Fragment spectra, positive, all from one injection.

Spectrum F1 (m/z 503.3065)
strong (>30%): 89.0584 133.0851 [C6H13O3+ (*CCOCCOCCO)] 177.1117 503.3063 [precursor]
medium (5-30%): 221.1377 [C10H21O5+ (*CCOCCOCCOCCOCCO)] 265.1651 [C12H25O6+ (*CCOCCOCCOCCOCCOCCO)] 309.1890 [C14H29O7+ (*CCOCCOCCOCCOCCOCCOCCO)] 415.2523 [C18H39O10+ (*OCCOCCOCCOCCOCCOCCOCCOCCOCCO)] 459.2812 [C20H43O11+]
weak (<5%): 90.0644 178.1171 327.1991
Call: Best structure, with high confidence: undecaethylene glycol, OCCOCCOCCOCCOCCOCCOCCOCCOCCOCCOCCO (C22H46O12, [M+H]+). Likely class: Organooxygen compounds. Retention 2.6 min.
Possible structures for C22H46O12 [M+H]+ (probability): 95% undecaethylene glycol, OCCOCCOCCOCCOCCOCCOCCOCCOCCOCCOCCO | 5% something else

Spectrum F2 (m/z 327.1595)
strong (>30%): 137.0593 [C8H9O2+] 163.0747 [C10H11O2+] 295.1325 [C19H19O3+] 327.1588 [precursor]
medium (5-30%): 131.0486 [C9H7O+] 133.0647 [C9H9O+] 138.0646 151.0765 164.0788 175.0762 189.0914 [C12H13O2+] 263.1050 [C18H15O2+] 296.1378 325.1675 325.1959
weak (<5%): 145.0654 [C10H9O+] 157.0666
Call: The ion is C20H23O4+. Retention 2.8 min.

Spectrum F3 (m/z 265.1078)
strong (>30%): 173.0598 [C11H9O2+] 190.0614 [C11H10O3+•] 205.0858 [C12H13O3+] 217.0860 [C13H13O3+]
medium (5-30%): 115.0524 117.0691 [C9H9+] 145.0646 [C10H9O+] 156.0571 174.0666 191.0659 203.0700 [C12H11O3+] 206.0913 209.1145 218.0882 235.0976 247.0937
weak (<5%): 149.0964 [C10H13O+] 249.1461
Call: The ion is C14H17O5+. Retention 2.9 min.

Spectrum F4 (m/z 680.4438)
strong (>30%): 89.0577 680.4421 [precursor]
medium (5-30%): 133.0865 177.1113 209.1170 [C12H17O3+] 367.2148 403.1220 515.6861 663.4149 [C34H60N2NaO9+] 664.4276 [C34H61N2NaO9+•]
weak (<5%): 147.1031 [C10H13N+•] 151.0493 [C7H7N2O2+] 165.1050 170.1115 178.1110 183.0988 [C8H16NaO3+] 210.0844 [C7H13N3NaO3+] 257.0818 263.1657 [C19H21N+•] 264.1687 [C12H23N3NaO2+] 270.0856 280.1991 [C13H27N3NaO2+] 321.1714 [C21H23NO2+•] 351.1825 351.2195 [C23H29NO2+•] 352.1860 [C17H26N3O5+] 365.1811 [C16H29O9+] 367.1517 382.1426 387.0665 397.2388 413.1278 466.2275 [C21H35N2NaO8+•] 515.0640 593.7108 677.3148
Call: Ion C34H63N3NaO9+; neutral C34H63N3O9, RDBE 5; structure open. Retention 3.2 min.

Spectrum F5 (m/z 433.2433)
strong (>30%): 227.1273 [C12H19O4+] 245.1391 397.2225 [C21H33O7+] 415.2320 [C21H35O8+]
medium (5-30%): 97.1005 [C7H13+] 125.0949 [C8H13O+] 171.1007 [C9H15O3+] 189.1135 228.1327 246.1413 416.2357
Call: Best ion formula, uncertain: C21H37O9+. Retention 4.2 min.

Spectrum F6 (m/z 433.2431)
strong (>30%): 227.1280 [C12H19O4+] 245.1382 [C12H21O5+] 415.2330 [C21H35O8+]
medium (5-30%): 83.0830 97.0990 125.0953 [C8H13O+] 171.1004 [C9H15O3+] 189.1119 [C9H17O4+] 228.1304 397.2205 [C21H33O7+] 416.2379 431.2432
weak (<5%): 107.0872 246.1444 398.2263
Call: Best ion formula, uncertain: C21H37O9+. Retention 4.2 min.

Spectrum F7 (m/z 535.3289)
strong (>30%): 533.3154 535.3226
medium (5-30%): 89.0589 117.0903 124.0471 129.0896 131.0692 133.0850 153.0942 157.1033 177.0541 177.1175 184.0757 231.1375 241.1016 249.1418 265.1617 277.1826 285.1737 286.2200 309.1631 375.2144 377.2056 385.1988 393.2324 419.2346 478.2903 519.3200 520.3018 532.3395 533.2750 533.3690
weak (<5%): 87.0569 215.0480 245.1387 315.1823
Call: Unassigned. Retention 4.5 min.

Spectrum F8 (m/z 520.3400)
strong (>30%): 184.0740 [C5H15NO4P+] 431.1538 449.1598 454.1688 472.1798 520.3372 [precursor]
medium (5-30%): 85.0637 [C5H9O+] 89.0658 97.1004 [C7H13+] 104.1077 [C5H14NO+] 124.9994 [C2H6O4P+] 185.0741 200.9979 218.1517 284.9921 315.2139 356.9872 379.1645 393.1188 395.1313 413.1372 432.1502 436.1624 450.1861 455.1740 456.1620 467.3222 473.2008 474.1830 477.1893 479.1778 482.3344 502.3262 [C26H49NO6P+] 503.3025 517.3046 517.3928
Call: Lipid: LPC 18:2 (C26H50NO7P, [M+H]+). Retention 5.8 min.

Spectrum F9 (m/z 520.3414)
strong (>30%): 184.0732 [C5H15NO4P+] 449.1649 454.1671 472.1815 520.3417 [precursor]
medium (5-30%): 104.1061 [C5H14NO+] 125.0001 [C2H6O4P+] 133.0848 145.1031 166.0721 173.0824 199.1166 215.0580 245.2280 258.1077 332.2154 337.2737 [C21H37O3+] 395.1327 397.0998 411.1232 412.1415 413.1482 431.1731 432.1581 436.1573 450.1658 455.1736 456.1608 473.1877 474.1800 477.1826 485.3178 517.3198 517.3561 518.3149 518.3923
Call: Fragments are those of a lysophosphatidylcholine. Mass fits LPC 18:2, C26H50NO7P, as [M+H]+. Retention 5.9 min.

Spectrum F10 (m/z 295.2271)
strong (>30%): 179.1422 [C12H19O+] 277.2158 [C18H29O2+]
medium (5-30%): 81.0681 91.0491 95.0823 99.0795 [C6H11O+] 119.0835 121.1025 131.0847 [C10H11+] 135.1168 [C10H15+] 137.0990 139.1120 [C9H15O+] 141.0813 149.1357 153.0932 161.1324 [C12H17+] 162.1356 163.1112 [C11H15O+] 180.1453 181.1277 182.1306 235.1661 259.2057 [C18H27O+] 278.2202 295.2282 [precursor]
weak (<5%): 105.0677 120.0792 167.1058 [C10H15O2+] 185.1189 193.0881 217.1536 262.0952 293.2114
Call: C18H31O3+; most likely C18H30O3 as [M+H]+. No structure assigned. Retention 5.9 min.

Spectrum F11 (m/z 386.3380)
strong (>30%): 131.0809 [C5H11N2O2+] 282.2798 [C18H36NO+] 343.3315 [C20H43N2O2+] 386.3378 [precursor]
medium (5-30%): 113.0686 114.0543 [C5H8NO2+] 283.2831 326.3047 [C20H40NO2+] 344.3359 368.3253 [C21H42N3O2+] 369.3090 [C21H41N2O3+]
weak (<5%): 148.1057 370.3156
Call: C21H44N3O3+; most likely C21H43N3O3 as [M+H]+. No structure assigned. Retention 6.2 min.
Possible structures for C21H43N3O3 [M+H]+ (probability): 21% CCCCCCCCCCCCCCCC(=O)NCCN(CCO)C(N)=O (in silico) | 79% something else

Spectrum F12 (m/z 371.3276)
strong (>30%): 115.0856 [C5H11N2O+] 282.2794 [C18H36NO+] 283.2643 343.3328 [C20H43N2O2+] 371.3277 [precursor]
medium (5-30%): 116.0708 [C5H10NO2+] 133.0966 [C5H13N2O2+] 284.2678 310.3103 [C20H40NO+] 326.3110 353.3138 354.3218
weak (<5%): 344.3372
Call: The ion is C21H43N2O3+. Retention 6.2 min.

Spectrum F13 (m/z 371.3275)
strong (>30%): 115.0860 [C5H11N2O+] 282.2803 283.2636 [C18H35O2+] 343.3320 [C20H43N2O2+] 353.3174 371.3276 [precursor]
medium (5-30%): 116.0701 [C5H10NO2+] 116.0877 133.0968 [C5H13N2O2+] 310.3121 326.3058 [C20H40NO2+] 344.3357 354.3203
weak (<5%): 284.2689
Call: The ion is C21H43N2O3+. Retention 6.3 min.

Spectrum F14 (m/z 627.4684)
strong (>30%): 89.0580 133.0853 [C6H13O3+] 177.1121 627.4680 [precursor]
medium (5-30%): 85.1000 117.0902 [C6H13O2+] 169.1944 [C12H25+] 178.1154 213.2220 221.1391 257.2483 258.2502 265.1644 [C12H25O6+] 301.2731 [C18H37O3+] 309.1896 [C14H29O7+] 353.2149 [C16H33O8+] 459.2793 [C20H43O11+] 583.4373
weak (<5%): 87.0419 90.0611 97.0987 99.1155 111.1161 [C8H15+] 113.1314 [C8H17+] 131.0692 [C6H11O3+] 134.0882 161.1160 [C8H17O3+] 175.0973 302.2797 333.2130 415.2513 [C18H39O10+] 460.2829 539.4152 [C28H59O9+] 593.3336 624.0396
Call: C32H67O11+; most likely C32H66O11 as [M+H]+. No structure assigned. Retention 6.4 min.
Possible structures for C32H66O11 [M+H]+ (probability): 46% CCCCCCCCCCCCOCCOCCOCCOCCOCCOCCOCCOCCOCCOCCO | 54% something else

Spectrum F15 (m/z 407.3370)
strong (>30%): 89.0583 133.0853 239.1490 [C10H23O6+] 407.3372 [precursor]
medium (5-30%): 85.0996 99.1156 113.1319 [C8H17+] 151.0964 [C6H15O4+] 169.1946 [C12H25+] 177.1126 213.2212 257.2483 301.2733
weak (<5%): 90.0620 134.0876 195.1236 221.1389 240.1513
Call: C22H46O6, seen as [M+H]+. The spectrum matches Laureth-5, CCCCCCCCCCCCOCCOCCOCCOCCOCCO (MSI level 2). Chain, branch and double-bond positions are not determined. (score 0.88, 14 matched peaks). Retention 6.5 min.

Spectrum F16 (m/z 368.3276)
strong (>30%): 113.0701 [C5H9N2O+] 130.0969 [C5H12N3O+] 368.3277 [precursor]
weak (<5%): 114.0730 131.0997 282.2792 [C18H36NO+]
Call: C21H42N3O2+; most likely C21H41N3O2 as [M+H]+. No structure assigned. Retention 6.5 min.
Possible structures for C21H41N3O2 [M+H]+ (probability): 24% CCCCCCCCCCCCCCCC(=O)NCCN1CCNC1=O (in silico) | 76% something else

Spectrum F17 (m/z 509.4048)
strong (>30%): 89.0583 133.0856 177.1126 327.2015 [C14H31O8+] 509.4055 [precursor]
medium (5-30%): 85.0998 99.1151 113.1322 [C8H17+] 127.1475 [C9H19+] 158.0919 178.1143 183.2092 221.1389 227.2387 237.1613 239.1505 254.1867 265.1664 271.2623 [C17H35O2+] 274.1823 283.1747 [C12H27O7+] 315.2897 [C19H39O3+] 328.2046 475.2715
weak (<5%): 113.0698 130.0969 134.0902 141.0661 282.2815 465.3770 [C25H53O7+]
Call: C27H57O8+; most likely C27H56O8 as [M+H]+. No structure assigned. Retention 6.6 min.
Possible structures for C27H56O8 [M+H]+ (probability): 27% CCCCCCCCCCCCCOCCOCCOCCOCCOCCOCCOCCO | 11% CC(C)CCCCCCCCCCOCCOCCOCCOCCOCCOCCOCCO | 62% something else

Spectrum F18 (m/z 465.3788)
strong (>30%): 89.0581 133.0854 177.1124 283.1749 [C12H27O7+] 465.3800 [precursor]
medium (5-30%): 85.0994 99.1164 [C7H15+] 113.1320 [C8H17+] 183.2099 [C13H27+] 195.1209 221.1382 239.1498 271.2629 [C17H35O2+] 284.1783 315.2883 [C19H39O3+] 431.2441
weak (<5%): 134.0903
Call: C25H53O7+; most likely C25H52O7 as [M+H]+. No structure assigned. Retention 6.6 min.
Possible structures for C25H52O7 [M+H]+ (probability): 34% CCCCCCCCCCCCCOCCOCCOCCOCCOCCOCCO | 13% CC(C)CCCCCCCCCCOCCOCCOCCOCCOCCOCCO | 53% something else
